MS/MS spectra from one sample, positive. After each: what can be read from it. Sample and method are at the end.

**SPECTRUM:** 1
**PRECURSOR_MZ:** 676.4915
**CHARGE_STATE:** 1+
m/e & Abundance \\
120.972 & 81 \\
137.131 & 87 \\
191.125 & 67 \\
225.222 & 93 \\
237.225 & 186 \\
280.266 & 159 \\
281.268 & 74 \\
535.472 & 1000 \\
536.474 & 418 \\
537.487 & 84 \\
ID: Level 3: PE 31:1 | C36H70NO8P | [M+H]+. RT = 589 s

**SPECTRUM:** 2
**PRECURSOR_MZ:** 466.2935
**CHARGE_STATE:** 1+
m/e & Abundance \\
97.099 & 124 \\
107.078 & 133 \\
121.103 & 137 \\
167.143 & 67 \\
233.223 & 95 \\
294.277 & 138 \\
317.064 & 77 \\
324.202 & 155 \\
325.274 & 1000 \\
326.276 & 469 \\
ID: [M+H]+ of LPE 17:1, C22H44NO7P (rule-based lipid annotation). RT = 350 s

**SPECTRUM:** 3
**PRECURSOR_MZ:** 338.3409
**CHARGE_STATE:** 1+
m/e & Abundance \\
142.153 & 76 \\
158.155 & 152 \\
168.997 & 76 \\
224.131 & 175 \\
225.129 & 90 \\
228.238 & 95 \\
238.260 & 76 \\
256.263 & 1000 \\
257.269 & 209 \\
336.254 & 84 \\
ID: Fragment formulas: 256.263 C16H34NO+, 158.155 C9H20NO+. The ion is C22H44NO+. RT = 533 s

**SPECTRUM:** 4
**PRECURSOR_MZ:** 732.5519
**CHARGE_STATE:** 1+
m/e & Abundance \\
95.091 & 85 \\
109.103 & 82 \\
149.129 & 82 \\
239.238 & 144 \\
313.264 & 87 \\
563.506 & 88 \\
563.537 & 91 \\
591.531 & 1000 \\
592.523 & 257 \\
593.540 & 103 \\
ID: Lipid: PE 35:1 (C40H78NO8P, [M+H]+). Sum composition; the individual chains are not resolved. RT = 468 s

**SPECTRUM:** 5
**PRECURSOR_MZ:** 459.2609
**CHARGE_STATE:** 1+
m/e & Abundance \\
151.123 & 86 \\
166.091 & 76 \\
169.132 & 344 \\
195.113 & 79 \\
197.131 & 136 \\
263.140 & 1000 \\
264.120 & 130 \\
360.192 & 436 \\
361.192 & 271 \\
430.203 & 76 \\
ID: Fragment formulas: 360.192 C19H26N3O4+, 263.140 C14H19N2O3+. Ion C24H35N4O5+, likely [M+H]+ of C24H34N4O5; structure open. Class: Polypeptides. RT = 189 s.
Ranked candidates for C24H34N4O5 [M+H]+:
  0.23 CC(C)C(N)C(=O)N1CCCC1C(=O)N1CCCC1C(=O)NC(Cc1ccccc1)C(=O)O (in silico)
  0.77 something else

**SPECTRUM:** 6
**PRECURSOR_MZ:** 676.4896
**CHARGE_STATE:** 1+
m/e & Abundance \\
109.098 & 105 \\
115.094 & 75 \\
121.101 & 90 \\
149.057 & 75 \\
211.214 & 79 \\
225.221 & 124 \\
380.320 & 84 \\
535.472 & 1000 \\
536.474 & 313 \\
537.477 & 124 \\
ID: Lipid: PE 31:1 (C36H70NO8P, [M+H]+). RT = 590 s

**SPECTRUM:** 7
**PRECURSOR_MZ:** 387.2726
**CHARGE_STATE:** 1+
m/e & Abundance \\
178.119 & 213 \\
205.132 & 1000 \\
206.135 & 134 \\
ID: The ion is C20H36N4NaO2+. RT = 212 s

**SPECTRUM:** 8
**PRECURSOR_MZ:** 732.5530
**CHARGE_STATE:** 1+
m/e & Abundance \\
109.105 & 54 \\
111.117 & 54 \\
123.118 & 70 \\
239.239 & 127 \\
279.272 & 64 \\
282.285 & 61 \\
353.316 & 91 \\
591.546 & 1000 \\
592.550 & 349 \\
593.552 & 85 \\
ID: Ion C40H79NO8P+, likely [M+NH4]+ of C40H75O8P; structure open. Class: Glycerophospholipids. RT = 479 s

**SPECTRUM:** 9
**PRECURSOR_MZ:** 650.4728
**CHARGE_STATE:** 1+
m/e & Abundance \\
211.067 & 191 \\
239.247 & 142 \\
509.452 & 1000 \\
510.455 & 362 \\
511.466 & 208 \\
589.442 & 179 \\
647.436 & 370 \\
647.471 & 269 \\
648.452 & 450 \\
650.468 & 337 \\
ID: Level 3: PE 29:0 | C34H68NO8P | [M+H]+. Sum composition; the individual chains are not resolved. RT = 569 s

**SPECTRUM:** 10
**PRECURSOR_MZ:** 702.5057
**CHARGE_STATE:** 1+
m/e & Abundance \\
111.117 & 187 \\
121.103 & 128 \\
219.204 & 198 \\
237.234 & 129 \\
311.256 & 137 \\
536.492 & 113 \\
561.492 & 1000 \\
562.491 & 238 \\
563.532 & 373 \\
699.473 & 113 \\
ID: Lipid: PE 33:2 (C38H72NO8P, [M+H]+). RT = 739 s

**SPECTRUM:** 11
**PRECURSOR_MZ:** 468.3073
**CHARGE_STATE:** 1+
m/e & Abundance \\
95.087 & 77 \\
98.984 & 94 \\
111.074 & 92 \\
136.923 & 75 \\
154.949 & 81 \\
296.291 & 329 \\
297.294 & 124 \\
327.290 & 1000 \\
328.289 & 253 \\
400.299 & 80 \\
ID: lysophosphatidylethanolamine; LPE 17:0; C22H46NO7P; [M+H]+. RT = 376 s

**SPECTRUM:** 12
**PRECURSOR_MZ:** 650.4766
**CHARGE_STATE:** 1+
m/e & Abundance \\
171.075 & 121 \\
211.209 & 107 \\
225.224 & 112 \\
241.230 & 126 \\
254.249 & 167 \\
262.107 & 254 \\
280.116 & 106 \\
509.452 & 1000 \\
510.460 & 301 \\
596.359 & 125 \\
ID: PE 29:0, C34H68NO8P, [M+H]+; phosphatidylethanolamine by its class-specific fragments. Sum composition; the individual chains are not resolved. RT = 572 s

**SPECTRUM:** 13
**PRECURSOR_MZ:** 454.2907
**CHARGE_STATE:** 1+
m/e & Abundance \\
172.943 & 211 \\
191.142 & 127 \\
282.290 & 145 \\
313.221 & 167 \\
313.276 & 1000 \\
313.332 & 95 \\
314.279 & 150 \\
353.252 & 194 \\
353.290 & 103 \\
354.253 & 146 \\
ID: LPE 16:0, C21H44NO7P, [M+H]+; lysophosphatidylethanolamine by its class-specific fragments. RT = 353 s

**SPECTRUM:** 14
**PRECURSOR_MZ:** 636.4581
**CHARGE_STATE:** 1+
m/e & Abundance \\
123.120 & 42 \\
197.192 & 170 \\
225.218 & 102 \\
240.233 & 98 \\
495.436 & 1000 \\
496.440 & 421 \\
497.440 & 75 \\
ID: [M+H]+ of PE 28:0, C33H66NO8P (rule-based lipid annotation). RT = 529 s

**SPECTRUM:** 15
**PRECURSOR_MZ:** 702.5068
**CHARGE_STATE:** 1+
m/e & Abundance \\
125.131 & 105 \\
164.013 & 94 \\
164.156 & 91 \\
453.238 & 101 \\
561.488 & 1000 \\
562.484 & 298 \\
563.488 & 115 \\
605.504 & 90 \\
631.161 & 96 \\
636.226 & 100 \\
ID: Lipid: PE 33:2 (C38H72NO8P, [M+H]+). RT = 738 s

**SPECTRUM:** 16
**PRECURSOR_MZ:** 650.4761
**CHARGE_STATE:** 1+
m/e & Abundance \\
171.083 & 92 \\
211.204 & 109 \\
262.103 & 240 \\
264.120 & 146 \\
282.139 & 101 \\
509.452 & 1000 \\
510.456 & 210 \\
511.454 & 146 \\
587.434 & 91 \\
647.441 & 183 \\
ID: Lipid: PE 29:0 (C34H68NO8P, [M+H]+). RT = 571 s

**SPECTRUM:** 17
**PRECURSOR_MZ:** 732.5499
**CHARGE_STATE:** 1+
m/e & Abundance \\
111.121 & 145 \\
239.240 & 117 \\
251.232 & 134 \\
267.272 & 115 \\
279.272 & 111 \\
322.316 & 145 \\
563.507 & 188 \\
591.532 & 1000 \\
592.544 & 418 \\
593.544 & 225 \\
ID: Fragment formulas: 592.544 C34H75NO4P+, 591.532 C38H71O4+. Lipid: PE 35:1 (C40H78NO8P, [M+H]+). Sum composition; the individual chains are not resolved. RT = 477 s

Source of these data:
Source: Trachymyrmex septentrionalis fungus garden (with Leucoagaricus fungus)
Mass spectrometer: maXis
Study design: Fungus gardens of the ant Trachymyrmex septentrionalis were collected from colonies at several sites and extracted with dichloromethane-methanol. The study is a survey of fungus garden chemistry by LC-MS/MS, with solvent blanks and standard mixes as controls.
Material: fungus garden
Setting: North Carolina (colony collection site)
Health: healthy
Latitude and longitude as deposited: 35.86 N, 78.76 W
Method: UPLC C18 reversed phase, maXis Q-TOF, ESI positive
Extract: dichloromethane-methanol 2:1
Title: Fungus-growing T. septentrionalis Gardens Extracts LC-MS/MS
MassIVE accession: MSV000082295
